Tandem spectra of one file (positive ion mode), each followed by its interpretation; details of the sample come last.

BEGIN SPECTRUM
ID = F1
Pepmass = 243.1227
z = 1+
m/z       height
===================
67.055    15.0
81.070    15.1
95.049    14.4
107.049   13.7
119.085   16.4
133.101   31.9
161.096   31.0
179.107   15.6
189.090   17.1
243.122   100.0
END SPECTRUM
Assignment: Ion C12H19O5+; neutral C12H18O5, RDBE 4; structure open. Elutes at 2.4 min.
Assigned peaks: 67.055: C5H7+; 81.070: C6H9+; 95.049: C6H7O+; 107.049: C7H7O+; 119.085: C9H11+; 133.101: C10H13+; 161.096: C11H13O+; 179.107: C11H15O2+; 189.090: C12H13O2+; 243.122: precursor

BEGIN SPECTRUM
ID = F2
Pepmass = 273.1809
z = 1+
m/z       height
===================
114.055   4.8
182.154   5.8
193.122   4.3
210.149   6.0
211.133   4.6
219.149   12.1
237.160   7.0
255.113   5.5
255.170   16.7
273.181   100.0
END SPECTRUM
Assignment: Likely formula C13H24N2O4 ([M+H]+, ion C13H25N2O4+). Elutes at 2.4 min.
Assigned peaks: 114.055: C5H8NO2+; 182.154: C11H20NO+; 193.122: C12H17O2+; 210.149: C12H20NO2+; 211.133: C12H19O3+; 219.149: C13H19N2O+; 237.160: C13H21N2O2+; 255.170: C13H23N2O3+; 273.181: precursor

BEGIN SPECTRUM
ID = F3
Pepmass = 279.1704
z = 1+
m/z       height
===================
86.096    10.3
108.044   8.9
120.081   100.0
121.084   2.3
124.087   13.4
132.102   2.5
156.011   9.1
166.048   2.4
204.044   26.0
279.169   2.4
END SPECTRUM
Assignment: Likely formula C15H22N2O3 ([M+H]+, ion C15H23N2O3+). Likely class: Carboxylic acids and derivatives. Elutes at 2.5 min.
Assigned peaks: 86.096: C5H12N+; 108.044: C6H6NO+; 120.081: C8H10N+; 279.169: precursor
Possible structures for C15H22N2O3 [M+H]+ (probability): H-Phe-Leu-OH, CC(C)CC(NC(=O)C(N)Cc1ccccc1)C(=O)O 6%; Phenylalanylisoleucine, CCC(C)C(NC(=O)C(N)Cc1ccccc1)C(=O)O 4%; other 90%

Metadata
Species: Mus musculus
Mass spectrometer: Q Exactive
Preparation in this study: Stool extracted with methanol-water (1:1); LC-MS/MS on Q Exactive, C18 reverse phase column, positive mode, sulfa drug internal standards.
Treatment: MV
Time: necropsy
Latitude and longitude as deposited: 42.06 N, 87.67 W
Extract: methanol-water (1:1)
Sleep: ad libitum
Material: stool
Strain: C57BL/6N
Method: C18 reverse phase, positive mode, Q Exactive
Study: ONR Primary - Stool
